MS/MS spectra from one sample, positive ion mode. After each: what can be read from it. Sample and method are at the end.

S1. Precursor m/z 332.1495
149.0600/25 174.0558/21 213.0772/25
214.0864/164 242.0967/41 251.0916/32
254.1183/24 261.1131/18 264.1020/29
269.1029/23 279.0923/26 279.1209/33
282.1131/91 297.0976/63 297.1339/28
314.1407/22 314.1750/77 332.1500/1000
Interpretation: C18H22NO5+; most likely C18H21NO5 as [M+H]+. No structure assigned. Retention 2.8 min.
Annotated peaks: 149.0600: C9H9O2+ | 174.0558: C10H8NO2+ | 213.0772: C10H13O5+ | 214.0864: C13H12NO2+ | 242.0967: C18H12N+ (loss of H10O5) | 251.0916: C13H15O5+ (loss of C5H7N) | 254.1183: C16H16NO2+ (loss of C2H6O3) | 261.1131: C15H17O4+ (loss of C3H5NO) | 264.1020: C17H14NO2+ (loss of CH8O3) | 282.1131: C17H16NO3+ (loss of CH6O2) | 314.1407: C18H20NO4+ (loss of H2O) | 332.1500: C18H22NO5+ (precursor)

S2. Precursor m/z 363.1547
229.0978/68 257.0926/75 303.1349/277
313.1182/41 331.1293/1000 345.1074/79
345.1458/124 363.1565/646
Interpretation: C18H23N2O6+; most likely C18H22N2O6 as [M+H]+. No structure assigned. Retention 2.7 min.
Annotated peaks: 229.0978: C13H13N2O2+ | 257.0926: C14H13N2O3+ | 303.1349: C16H19N2O4+ (loss of C2H4O2) | 313.1182: C17H17N2O4+ (loss of CH6O2) | 331.1293: C17H19N2O5+ (loss of CH4O) | 345.1458: C18H21N2O5+ (loss of H2O) | 363.1565: C18H23N2O6+ (precursor)

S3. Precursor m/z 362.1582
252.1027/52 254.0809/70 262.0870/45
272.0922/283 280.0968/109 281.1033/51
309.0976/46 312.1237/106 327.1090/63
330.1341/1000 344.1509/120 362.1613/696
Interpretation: C19H24NO6+; most likely C19H23NO6 as [M+H]+. No structure assigned. Retention 2.6 min.
Annotated peaks: 252.1027: C16H14NO2+ | 262.0870: C17H12NO2+ | 272.0922: C15H14NO4+ (loss of C4H10O2) | 280.0968: C17H14NO3+ (loss of C2H10O3) | 281.1033: C14H17O6+ (loss of C5H7N) | 312.1237: C18H18NO4+ (loss of CH6O2) | 330.1341: C18H20NO5+ (loss of CH4O) | 344.1509: C19H22NO5+ (loss of H2O) | 362.1613: C19H24NO6+ (precursor)

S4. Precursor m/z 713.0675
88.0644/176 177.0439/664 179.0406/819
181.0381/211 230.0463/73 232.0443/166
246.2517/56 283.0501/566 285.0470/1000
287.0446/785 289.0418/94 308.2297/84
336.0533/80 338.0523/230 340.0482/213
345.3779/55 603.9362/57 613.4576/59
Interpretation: Not annotated. Retention 0.7 min.

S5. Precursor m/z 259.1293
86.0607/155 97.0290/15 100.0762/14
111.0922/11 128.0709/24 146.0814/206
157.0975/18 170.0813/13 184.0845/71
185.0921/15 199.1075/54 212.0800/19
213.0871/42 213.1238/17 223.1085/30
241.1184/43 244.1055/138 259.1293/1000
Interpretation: C11H19N2O5+; most likely C11H18N2O5 as [M+H]+. No structure assigned. Likely class: Carboxylic acids and derivatives. Retention 0.6 min.
Annotated peaks: 86.0607: C4H8NO+ | 97.0290: C5H5O2+ | 100.0762: C5H10NO+ | 111.0922: C6H11N2+ | 128.0709: C6H10NO2+ | 146.0814: C6H12NO3+ | 157.0975: C7H13N2O2+ | 170.0813: C8H12NO3+ (loss of C3H7NO2) | 184.0845: C8H12N2O3+• | 185.0921: C8H13N2O3+ (loss of C3H6O2) | 199.1075: C9H15N2O3+ (loss of C2H4O2) | 213.0871: C9H13N2O4+ (loss of C2H6O) | 213.1238: C10H17N2O3+ (loss of CH2O2) | 223.1085: C11H15N2O3+ (loss of 2 H2O) | 241.1184: C11H17N2O4+ (loss of H2O) | 244.1055: C10H16N2O5+• | 259.1293: C11H19N2O5+ (precursor)

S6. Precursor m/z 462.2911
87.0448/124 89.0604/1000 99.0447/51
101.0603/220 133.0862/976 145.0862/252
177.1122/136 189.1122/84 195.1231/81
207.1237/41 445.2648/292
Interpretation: C19H44NO11+; most likely C19H40O11 as [M+NH4]+. No structure assigned. Retention 2.9 min.
Annotated peaks: 87.0448: C4H7O2+ | 89.0604: C4H9O2+ | 99.0447: C5H7O2+ | 101.0603: C5H9O2+ | 133.0862: C6H13O3+ | 145.0862: C7H13O3+ | 177.1122: C8H17O4+ | 189.1122: C9H17O4+ | 195.1231: C8H19O5+ | 207.1237: C9H19O5+ | 445.2648: C19H41O11+ (loss of NH3)

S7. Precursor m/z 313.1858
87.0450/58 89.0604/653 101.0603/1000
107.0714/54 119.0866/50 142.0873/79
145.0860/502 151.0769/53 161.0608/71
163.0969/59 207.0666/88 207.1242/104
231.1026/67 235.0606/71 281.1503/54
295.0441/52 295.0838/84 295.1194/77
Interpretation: C13H29O8+; most likely C13H28O8 as [M+H]+. No structure assigned. Retention 2.5 min.
Annotated peaks: 87.0450: C4H7O2+ | 89.0604: C4H9O2+ | 101.0603: C5H9O2+ | 107.0714: C4H11O3+ | 119.0866: C9H11+ | 145.0860: C7H13O3+ | 151.0769: C9H11O2+ | 161.0608: C10H9O2+ | 163.0969: C7H15O4+ | 207.1242: C9H19O5+

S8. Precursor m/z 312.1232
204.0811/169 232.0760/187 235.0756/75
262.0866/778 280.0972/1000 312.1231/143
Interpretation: The ion is C18H18NO4+. Retention 2.6 min.
Annotated peaks: 204.0811: C15H10N+ | 232.0760: C16H10NO+ (loss of C2H8O3) | 235.0756: C16H11O2+ (loss of C2H7NO2) | 262.0866: C17H12NO2+ (loss of CH6O2) | 280.0972: C17H14NO3+ (loss of CH4O) | 312.1231: C18H18NO4+ (precursor)

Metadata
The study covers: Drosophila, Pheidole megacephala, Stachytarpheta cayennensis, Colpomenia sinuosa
Mass spectrometer: Q Exactive
Preparation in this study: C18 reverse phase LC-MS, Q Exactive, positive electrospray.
Sample: method: C18 reverse phase, positive mode, Q Exactive; material: seawater dissolved organic matter; latitude and longitude as deposited: 21.63 N, 158.05 W; extract: methanol (100%)
Dataset: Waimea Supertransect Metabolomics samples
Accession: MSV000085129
